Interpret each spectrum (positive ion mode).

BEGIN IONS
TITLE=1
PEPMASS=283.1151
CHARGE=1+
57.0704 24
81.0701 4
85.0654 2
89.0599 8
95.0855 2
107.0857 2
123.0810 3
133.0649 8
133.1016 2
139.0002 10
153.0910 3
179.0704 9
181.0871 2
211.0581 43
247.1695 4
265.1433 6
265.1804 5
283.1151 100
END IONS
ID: C12H20NaO6+; most likely C12H20O6 as [M+Na]+. No structure assigned. Estimated probability 0.92. Retention time: 2.9 min.
Fragment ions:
- 57.0704 C4H9+
- 81.0701 C6H9+
- 85.0654 C5H9O+ loss of C7H11NaO5
- 89.0599 C4H9O2+ loss of C8H11NaO4
- 95.0855 C7H11+ loss of C5H9NaO6
- 107.0857 C8H11+ loss of C4H9NaO6
- 123.0810 C8H11O+ loss of C4H9NaO5
- 133.0649 C9H9O+ loss of C3H11NaO5
- 133.1016 C10H13+ loss of C2H7NaO6
- 139.0002 C4H4NaO4+ loss of C8H16O2
- 153.0910 C9H13O2+ loss of C3H7NaO4
- 179.0704 C10H11O3+ loss of C2H9NaO3
- 181.0871 C10H13O3+ loss of C2H7NaO3
- 211.0581 C8H12NaO5+ loss of C4H8O
- 283.1151 precursor

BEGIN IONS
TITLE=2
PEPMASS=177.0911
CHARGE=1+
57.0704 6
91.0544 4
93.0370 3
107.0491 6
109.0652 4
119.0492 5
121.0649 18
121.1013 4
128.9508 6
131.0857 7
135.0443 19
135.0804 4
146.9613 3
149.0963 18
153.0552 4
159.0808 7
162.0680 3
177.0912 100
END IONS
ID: Ion formula C11H13O2+; adduct and structure open. Estimated probability 1.00. Retention time: 2.9 min.
Fragment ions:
- 57.0704 C4H9+ loss of C7H4O2
- 91.0544 C7H7+ loss of C4H6O2
- 107.0491 C7H7O+ loss of C4H6O
- 109.0652 C7H9O+ loss of C4H4O
- 119.0492 C8H7O+ loss of C3H6O
- 121.0649 C8H9O+ loss of C3H4O
- 121.1013 C9H13+ loss of C2O2
- 131.0857 C10H11+ loss of CH2O2
- 135.0443 C8H7O2+ loss of C3H6
- 135.0804 C9H11O+ loss of C2H2O
- 149.0963 C10H13O+ loss of CO
- 159.0808 C11H11O+ loss of H2O
- 162.0680 C10H10O2+•
- 177.0912 precursor

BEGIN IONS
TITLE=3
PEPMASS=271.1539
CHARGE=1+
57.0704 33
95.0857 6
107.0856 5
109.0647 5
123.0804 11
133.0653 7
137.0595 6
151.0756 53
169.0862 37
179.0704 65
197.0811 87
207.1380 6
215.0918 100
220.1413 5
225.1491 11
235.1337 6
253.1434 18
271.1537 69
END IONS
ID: Ion formula probably C14H23O5+. Estimated probability 0.82. Retention time: 2.9 min.
Fragment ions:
- 57.0704 C4H9+
- 95.0857 C7H11+ loss of C7H12O5
- 107.0856 C8H11+ loss of C6H12O5
- 109.0647 C7H9O+ loss of C7H14O4
- 123.0804 C8H11O+ loss of C6H12O4
- 133.0653 C9H9O+ loss of C5H14O4
- 137.0595 C8H9O2+ loss of C6H14O3
- 151.0756 C9H11O2+ loss of C5H12O3
- 169.0862 C9H13O3+ loss of C5H10O2
- 197.0811 C10H13O4+ loss of C4H10O
- 207.1380 C13H19O2+ loss of CH2O2 + H2O
- 215.0918 C10H15O5+ loss of C4H8
- 225.1491 C13H21O3+ loss of CH2O2
- 235.1337 C14H19O3+ loss of 2 H2O
- 253.1434 C14H21O4+ loss of H2O
- 271.1537 precursor

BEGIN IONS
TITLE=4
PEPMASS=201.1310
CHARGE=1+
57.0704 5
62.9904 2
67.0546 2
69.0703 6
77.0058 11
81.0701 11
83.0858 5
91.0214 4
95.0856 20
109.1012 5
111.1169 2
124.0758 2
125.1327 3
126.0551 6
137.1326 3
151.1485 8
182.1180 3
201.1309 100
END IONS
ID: Ion formula C11H21OS+; adduct and structure open. Estimated probability 0.99. Retention time: 2.9 min.
Fragment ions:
- 57.0704 C4H9+ loss of C7H12OS
- 62.9904 CH3OS+ loss of C10H18
- 67.0546 C5H7+ loss of C6H14OS
- 69.0703 C5H9+ loss of C6H12OS
- 77.0058 C2H5OS+ loss of C9H16
- 81.0701 C6H9+ loss of C5H12OS
- 83.0858 C6H11+ loss of C5H10OS
- 91.0214 C3H7OS+ loss of C8H14
- 95.0856 C7H11+ loss of C4H10OS
- 109.1012 C8H13+ loss of C3H8OS
- 111.1169 C8H15+ loss of C3H6OS
- 125.1327 C9H17+ loss of C2H4OS
- 137.1326 C10H17+ loss of CH4OS
- 151.1485 C11H19+ loss of H2OS
- 201.1309 precursor

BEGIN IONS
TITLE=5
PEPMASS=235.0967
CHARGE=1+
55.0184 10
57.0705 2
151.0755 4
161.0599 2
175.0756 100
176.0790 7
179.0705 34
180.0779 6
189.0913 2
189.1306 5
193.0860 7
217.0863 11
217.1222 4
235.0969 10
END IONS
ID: C13H15O4+; most likely C13H14O4 as [M+H]+. No structure assigned. Estimated probability 0.79. Retention time: 2.9 min.
Fragment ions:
- 55.0184 C3H3O+ loss of C10H12O3
- 151.0755 C9H11O2+ loss of C4H4O2
- 175.0756 C11H11O2+ loss of C2H4O2
- 179.0705 C10H11O3+ loss of C3H4O
- 193.0860 C11H13O3+ loss of C2H2O
- 217.0863 C13H13O3+ loss of H2O
- 235.0969 precursor

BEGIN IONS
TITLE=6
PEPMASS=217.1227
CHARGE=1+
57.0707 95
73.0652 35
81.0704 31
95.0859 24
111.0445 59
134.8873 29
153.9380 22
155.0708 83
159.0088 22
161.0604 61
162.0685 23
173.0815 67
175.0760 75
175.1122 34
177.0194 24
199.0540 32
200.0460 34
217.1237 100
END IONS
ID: Ion formula C14H17O2+; adduct and structure open. Estimated probability 0.98. Retention time: 3.0 min.
Fragment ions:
- 57.0707 C4H9+ loss of C10H8O2
- 73.0652 C4H9O+ loss of C10H8O
- 81.0704 C6H9+ loss of C8H8O2
- 95.0859 C7H11+ loss of C7H6O2
- 111.0445 C6H7O2+ loss of C8H10
- 161.0604 C10H9O2+ loss of C4H8
- 162.0685 C10H10O2+•
- 175.0760 C11H11O2+ loss of C3H6
- 175.1122 C12H15O+ loss of C2H2O
- 217.1237 precursor

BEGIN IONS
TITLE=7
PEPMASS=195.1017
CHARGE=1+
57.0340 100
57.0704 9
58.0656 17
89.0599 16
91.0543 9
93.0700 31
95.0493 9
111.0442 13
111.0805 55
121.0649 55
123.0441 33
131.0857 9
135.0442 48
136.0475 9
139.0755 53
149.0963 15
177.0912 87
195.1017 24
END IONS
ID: Ion formula C11H15O3+; adduct and structure open. Estimated probability 1.00. Retention time: 3.0 min.
Fragment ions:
- 57.0340 C3H5O+ loss of C8H10O2
- 57.0704 C4H9+ loss of C7H6O3
- 91.0543 C7H7+ loss of C4H8O3
- 93.0700 C7H9+ loss of C4H6O3
- 95.0493 C6H7O+ loss of C5H8O2
- 111.0442 C6H7O2+ loss of C5H8O
- 111.0805 C7H11O+ loss of C4H4O2
- 121.0649 C8H9O+ loss of C3H6O2
- 123.0441 C7H7O2+ loss of C4H8O
- 131.0857 C10H11+ loss of CH2O2 + H2O
- 135.0442 C8H7O2+ loss of C3H8O
- 139.0755 C8H11O2+ loss of C3H4O
- 149.0963 C10H13O+ loss of CH2O2
- 177.0912 C11H13O2+ loss of H2O
- 195.1017 precursor

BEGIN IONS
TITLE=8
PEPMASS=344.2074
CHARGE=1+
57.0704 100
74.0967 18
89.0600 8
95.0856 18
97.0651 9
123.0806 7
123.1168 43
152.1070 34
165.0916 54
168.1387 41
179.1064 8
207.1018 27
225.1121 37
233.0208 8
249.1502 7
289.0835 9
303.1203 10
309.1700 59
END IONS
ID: Ion formula C17H30NO6+; adduct and structure open. Estimated probability 1.00. Retention time: 3.1 min.
Fragment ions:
- 57.0704 C4H9+
- 89.0600 C4H9O2+
- 95.0856 C7H11+
- 97.0651 C6H9O+
- 123.0806 C8H11O+
- 123.1168 C9H15+
- 152.1070 C9H14NO+ loss of C8H16O5
- 165.0916 C10H13O2+ loss of C7H17NO4
- 168.1387 C10H18NO+ loss of C7H12O5
- 179.1064 C11H15O2+ loss of C6H15NO4
- 225.1121 C12H17O4+ loss of C5H13NO2
- 249.1502 C15H21O3+ loss of C2H9NO3
- 309.1700 C17H25O5+ loss of H2O + NH3

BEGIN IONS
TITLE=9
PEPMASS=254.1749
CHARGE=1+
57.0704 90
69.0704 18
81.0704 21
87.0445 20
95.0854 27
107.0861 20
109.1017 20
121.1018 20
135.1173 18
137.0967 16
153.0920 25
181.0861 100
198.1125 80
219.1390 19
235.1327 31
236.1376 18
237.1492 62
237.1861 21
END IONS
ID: Ion formula C14H24NO3+; adduct and structure open. Estimated probability 1.00. Retention time: 3.1 min.
Fragment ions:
- 57.0704 C4H9+ loss of C10H15NO3
- 69.0704 C5H9+ loss of C9H15NO3
- 81.0704 C6H9+ loss of C8H15NO3
- 87.0445 C4H7O2+ loss of C10H17NO
- 95.0854 C7H11+ loss of C7H13NO3
- 107.0861 C8H11+ loss of C6H13NO3
- 109.1017 C8H13+ loss of C6H11NO3
- 121.1018 C9H13+ loss of C5H11NO3
- 135.1173 C10H15+ loss of C4H9NO3
- 137.0967 C9H13O+ loss of C5H11NO2
- 153.0920 C9H13O2+ loss of C5H11NO
- 181.0861 C10H13O3+ loss of C4H11N
- 198.1125 C10H16NO3+ loss of C4H8
- 219.1390 C14H19O2+ loss of H2O + NH3
- 237.1492 C14H21O3+ loss of NH3

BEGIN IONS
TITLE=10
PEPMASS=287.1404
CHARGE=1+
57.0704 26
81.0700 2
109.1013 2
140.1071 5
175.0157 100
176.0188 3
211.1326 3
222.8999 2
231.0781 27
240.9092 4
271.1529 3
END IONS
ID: C14H24O4P+; most likely C14H23O4P as [M+H]+. No structure assigned. Estimated probability 0.98. Retention time: 3.1 min.
Fragment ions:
- 57.0704 C4H9+
- 175.0157 C6H8O4P+ loss of C8H16
- 231.0781 C10H16O4P+ loss of C4H8
Chance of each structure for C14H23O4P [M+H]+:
- (2,4-ditert-butylphenyl) dihydrogen phosphate, CC(C)(C)c1ccc(OP(=O)(O)O)c(C(C)(C)C)c1, p=0.30
- (3,5-ditert-butylphenyl) dihydrogen phosphate, CC(C)(C)c1cc(OP(=O)(O)O)cc(C(C)(C)C)c1, p=0.20
- other, p=0.50

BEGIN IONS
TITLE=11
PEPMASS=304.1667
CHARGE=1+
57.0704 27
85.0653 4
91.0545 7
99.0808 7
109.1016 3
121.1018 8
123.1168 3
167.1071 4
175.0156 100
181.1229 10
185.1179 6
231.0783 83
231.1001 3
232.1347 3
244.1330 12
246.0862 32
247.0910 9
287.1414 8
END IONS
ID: C14H27NO4P+; most likely C14H23O4P as [M+NH4]+. No structure assigned. Estimated probability 0.91. Retention time: 3.2 min.
Fragment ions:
- 57.0704 C4H9+
- 91.0545 C7H7+
- 99.0808 C6H11O+
- 121.1018 C9H13+ loss of C5H14NO4P
- 175.0156 C6H8O4P+ loss of C8H19N
- 231.0783 C10H16O4P+ loss of C4H11N
- 287.1414 C14H24O4P+ loss of NH3
Chance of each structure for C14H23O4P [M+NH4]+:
- dibutyl phenyl phosphate, CCCCOP(=O)(OCCCC)Oc1ccccc1, p=0.10
- (2,4-ditert-butylphenyl) dihydrogen phosphate, CC(C)(C)c1ccc(OP(=O)(O)O)c(C(C)(C)C)c1, p=0.09
- (3,5-ditert-butylphenyl) dihydrogen phosphate, CC(C)(C)c1cc(OP(=O)(O)O)cc(C(C)(C)C)c1, p=0.05
- other, p=0.76

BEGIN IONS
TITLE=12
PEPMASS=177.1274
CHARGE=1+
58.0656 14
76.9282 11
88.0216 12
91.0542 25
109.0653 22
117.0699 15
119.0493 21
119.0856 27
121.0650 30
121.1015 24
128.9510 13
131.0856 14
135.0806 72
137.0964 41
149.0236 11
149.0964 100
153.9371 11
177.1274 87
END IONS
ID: Ion formula C12H17O+; adduct and structure open. Likely class: Phenol ethers. Estimated probability 1.00. Retention time: 3.2 min.
Fragment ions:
- 91.0542 C7H7+ loss of C5H10O
- 109.0653 C7H9O+ loss of C5H8
- 117.0699 C9H9+ loss of C3H8O
- 119.0493 C8H7O+ loss of C4H10
- 119.0856 C9H11+ loss of C3H6O
- 121.0650 C8H9O+ loss of C4H8
- 121.1015 C9H13+ loss of C3H4O
- 131.0856 C10H11+ loss of C2H6O
- 135.0806 C9H11O+ loss of C3H6
- 137.0964 C9H13O+ loss of C3H4
- 149.0964 C10H13O+ loss of C2H4
- 177.1274 precursor

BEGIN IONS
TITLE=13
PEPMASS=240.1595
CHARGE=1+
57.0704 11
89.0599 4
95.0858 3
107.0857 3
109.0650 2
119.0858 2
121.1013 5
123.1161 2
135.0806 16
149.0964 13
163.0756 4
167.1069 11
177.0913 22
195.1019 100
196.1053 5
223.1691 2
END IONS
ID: C13H22NO3+; most likely C13H18O3 as [M+NH4]+. No structure assigned. Estimated probability 0.94. Retention time: 3.2 min.
Fragment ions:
- 57.0704 C4H9+ loss of C9H13NO3
- 121.1013 C9H13+ loss of C4H9NO3
- 135.0806 C9H11O+ loss of C4H11NO2
- 149.0964 C10H13O+ loss of C3H9NO2
- 163.0756 C10H11O2+ loss of C3H11NO
- 167.1069 C10H15O2+ loss of C3H7NO
- 177.0913 C11H13O2+ loss of C2H9NO
- 195.1019 C11H15O3+ loss of C2H7N

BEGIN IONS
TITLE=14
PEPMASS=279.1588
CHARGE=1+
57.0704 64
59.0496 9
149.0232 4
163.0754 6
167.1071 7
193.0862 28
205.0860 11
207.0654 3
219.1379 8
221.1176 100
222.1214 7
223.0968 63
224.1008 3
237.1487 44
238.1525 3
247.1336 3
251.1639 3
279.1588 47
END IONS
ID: Ion formula C16H23O4+; adduct and structure open. Estimated probability 1.00. Retention time: 3.2 min.
Fragment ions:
- 57.0704 C4H9+
- 59.0496 C3H7O+
- 149.0232 C8H5O3+ loss of C8H18O
- 163.0754 C10H11O2+ loss of C6H12O2
- 167.1071 C10H15O2+ loss of C6H8O2
- 193.0862 C11H13O3+ loss of C5H10O
- 205.0860 C12H13O3+ loss of C4H10O
- 219.1379 C14H19O2+ loss of C2H4O2
- 221.1176 C13H17O3+ loss of C3H6O
- 223.0968 C12H15O4+ loss of C4H8
- 237.1487 C14H21O3+ loss of C2H2O
- 279.1588 precursor

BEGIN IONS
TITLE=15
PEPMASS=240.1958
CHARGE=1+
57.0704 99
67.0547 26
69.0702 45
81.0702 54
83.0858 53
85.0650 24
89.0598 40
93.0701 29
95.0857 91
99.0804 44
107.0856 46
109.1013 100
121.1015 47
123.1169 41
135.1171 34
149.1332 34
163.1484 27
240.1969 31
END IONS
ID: Ion formula C14H26NO2+; adduct and structure open. Estimated probability 0.99. Retention time: 3.3 min.
Fragment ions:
- 57.0704 C4H9+ loss of C10H17NO2
- 67.0547 C5H7+ loss of C9H19NO2
- 69.0702 C5H9+ loss of C9H17NO2
- 81.0702 C6H9+ loss of C8H17NO2
- 83.0858 C6H11+ loss of C8H15NO2
- 85.0650 C5H9O+ loss of C9H17NO
- 93.0701 C7H9+ loss of C7H17NO2
- 95.0857 C7H11+ loss of C7H15NO2
- 99.0804 C6H11O+ loss of C8H15NO
- 107.0856 C8H11+ loss of C6H15NO2
- 109.1013 C8H13+ loss of C6H13NO2
- 121.1015 C9H13+ loss of C5H13NO2
- 123.1169 C9H15+ loss of C5H11NO2
- 135.1171 C10H15+ loss of C4H11NO2
- 149.1332 C11H17+ loss of C3H9NO2
- 163.1484 C12H19+ loss of C2H7NO2
- 240.1969 precursor

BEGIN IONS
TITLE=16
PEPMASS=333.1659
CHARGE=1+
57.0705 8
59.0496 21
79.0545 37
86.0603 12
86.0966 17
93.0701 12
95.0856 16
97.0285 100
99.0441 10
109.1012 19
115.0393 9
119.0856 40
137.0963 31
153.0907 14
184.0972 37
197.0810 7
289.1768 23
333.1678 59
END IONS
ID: Ion C14H25N2O7+; neutral C14H24N2O7, RDBE 4; structure open. Retention time: 3.3 min.
Fragment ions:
- 57.0705 C4H9+
- 59.0496 C3H7O+
- 79.0545 C6H7+
- 86.0603 C4H8NO+
- 86.0966 C5H12N+
- 93.0701 C7H9+
- 95.0856 C7H11+
- 97.0285 C5H5O2+
- 99.0441 C5H7O2+
- 109.1012 C8H13+
- 115.0393 C5H7O3+
- 119.0856 C9H11+
- 137.0963 C9H13O+ loss of C5H12N2O6
- 153.0907 C9H13O2+ loss of C5H12N2O5
- 184.0972 C9H14NO3+ loss of C5H11NO4
- 197.0810 C10H13O4+ loss of C4H12N2O3
- 289.1768 C13H25N2O5+ loss of CO2
- 333.1678 precursor

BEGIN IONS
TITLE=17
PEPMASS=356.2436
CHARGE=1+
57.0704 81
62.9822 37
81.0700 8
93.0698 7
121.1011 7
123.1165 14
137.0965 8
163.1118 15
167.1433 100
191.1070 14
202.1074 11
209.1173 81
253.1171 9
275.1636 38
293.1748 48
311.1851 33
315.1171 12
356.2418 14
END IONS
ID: Ion formula C19H34NO5+; adduct and structure open. Estimated probability 0.93. Retention time: 3.3 min.
Fragment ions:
- 57.0704 C4H9+
- 81.0700 C6H9+
- 93.0698 C7H9+
- 121.1011 C9H13+
- 123.1165 C9H15+
- 137.0965 C9H13O+
- 163.1118 C11H15O+ loss of C8H19NO4
- 167.1433 C11H19O+ loss of C8H15NO4
- 191.1070 C12H15O2+ loss of C7H19NO3
- 202.1074 C9H16NO4+ loss of C10H18O
- 209.1173 C12H17O3+ loss of C7H17NO2
- 275.1636 C17H23O3+ loss of C2H11NO2
- 293.1748 C17H25O4+ loss of C2H9NO
- 311.1851 C17H27O5+ loss of C2H7N
- 356.2418 precursor

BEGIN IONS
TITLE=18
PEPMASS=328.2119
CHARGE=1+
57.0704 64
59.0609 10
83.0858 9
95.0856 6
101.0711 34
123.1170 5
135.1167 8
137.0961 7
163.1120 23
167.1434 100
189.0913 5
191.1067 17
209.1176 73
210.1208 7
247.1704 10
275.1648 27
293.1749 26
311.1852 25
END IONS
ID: C17H30NO5+; most likely C17H26O5 as [M+NH4]+. No structure assigned. Estimated probability 1.00. Retention time: 3.3 min.
Fragment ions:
- 57.0704 C4H9+
- 83.0858 C6H11+
- 95.0856 C7H11+
- 123.1170 C9H15+
- 135.1167 C10H15+ loss of C7H15NO5
- 137.0961 C9H13O+ loss of C8H17NO4
- 163.1120 C11H15O+ loss of C6H15NO4
- 167.1434 C11H19O+ loss of C6H11NO4
- 209.1176 C12H17O3+ loss of C5H13NO2
- 247.1704 C16H23O2+ loss of CH7NO3
- 275.1648 C17H23O3+ loss of 2 H2O + NH3
- 293.1749 C17H25O4+ loss of H2O + NH3
- 311.1852 C17H27O5+ loss of NH3

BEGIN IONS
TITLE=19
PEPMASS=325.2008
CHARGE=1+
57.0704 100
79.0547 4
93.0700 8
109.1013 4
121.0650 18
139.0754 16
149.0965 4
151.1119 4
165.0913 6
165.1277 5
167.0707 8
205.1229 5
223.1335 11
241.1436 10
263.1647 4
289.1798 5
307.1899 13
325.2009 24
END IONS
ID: Ion formula C18H29O5+; adduct and structure open. Estimated probability 1.00. Retention time: 3.3 min.
Fragment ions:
- 57.0704 C4H9+
- 79.0547 C6H7+
- 93.0700 C7H9+
- 121.0650 C8H9O+
- 139.0754 C8H11O2+ loss of C10H18O3
- 149.0965 C10H13O+ loss of C8H16O4
- 151.1119 C10H15O+ loss of C8H14O4
- 165.0913 C10H13O2+ loss of C8H16O3
- 165.1277 C11H17O+ loss of C7H12O4
- 167.0707 C9H11O3+ loss of C9H18O2
- 205.1229 C13H17O2+ loss of C5H12O3
- 223.1335 C13H19O3+ loss of C5H10O2
- 241.1436 C13H21O4+ loss of C5H8O
- 263.1647 C16H23O3+ loss of C2H6O2
- 289.1798 C18H25O3+ loss of 2 H2O
- 307.1899 C18H27O4+ loss of H2O
- 325.2009 precursor

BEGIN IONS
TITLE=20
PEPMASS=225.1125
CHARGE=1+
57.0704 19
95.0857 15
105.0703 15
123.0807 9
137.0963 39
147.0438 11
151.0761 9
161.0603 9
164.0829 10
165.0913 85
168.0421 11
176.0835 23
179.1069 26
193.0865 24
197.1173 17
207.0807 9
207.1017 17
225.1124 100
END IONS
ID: C12H17O4+; most likely C12H16O4 as [M+H]+. No structure assigned. Estimated probability 0.93. Retention time: 3.3 min.
Fragment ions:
- 57.0704 C4H9+ loss of C8H8O4
- 95.0857 C7H11+ loss of C5H6O4
- 105.0703 C8H9+ loss of C4H8O4
- 123.0807 C8H11O+ loss of C4H6O3
- 137.0963 C9H13O+ loss of C3H4O3
- 147.0438 C9H7O2+ loss of C3H10O2
- 151.0761 C9H11O2+ loss of C3H6O2
- 161.0603 C10H9O2+ loss of C2H8O2
- 164.0829 C10H12O2+•
- 165.0913 C10H13O2+ loss of C2H4O2
- 168.0421 C8H8O4+•
- 176.0835 C11H12O2+•
- 179.1069 C11H15O2+ loss of CH2O2
- 193.0865 C11H13O3+ loss of CH4O
- 197.1173 C11H17O3+ loss of CO
- 207.1017 C12H15O3+ loss of H2O
- 225.1124 precursor
Chance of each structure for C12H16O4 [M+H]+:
- COC1=C(C)C(=O)C(OC)=C(C(C)C)C1=O, p=0.17
- COC1=C(OC)C(=O)C(C(C)C)=C(C)C1=O, p=0.05
- other, p=0.78

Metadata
Source given for the study: environmental samples
MS platform: Q Exactive
Study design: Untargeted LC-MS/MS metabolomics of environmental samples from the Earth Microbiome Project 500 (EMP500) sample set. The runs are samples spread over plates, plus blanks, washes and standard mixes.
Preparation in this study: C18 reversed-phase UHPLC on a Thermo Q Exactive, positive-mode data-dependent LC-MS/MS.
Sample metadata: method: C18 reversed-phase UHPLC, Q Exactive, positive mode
Dataset: EMP 500 Metabolomics
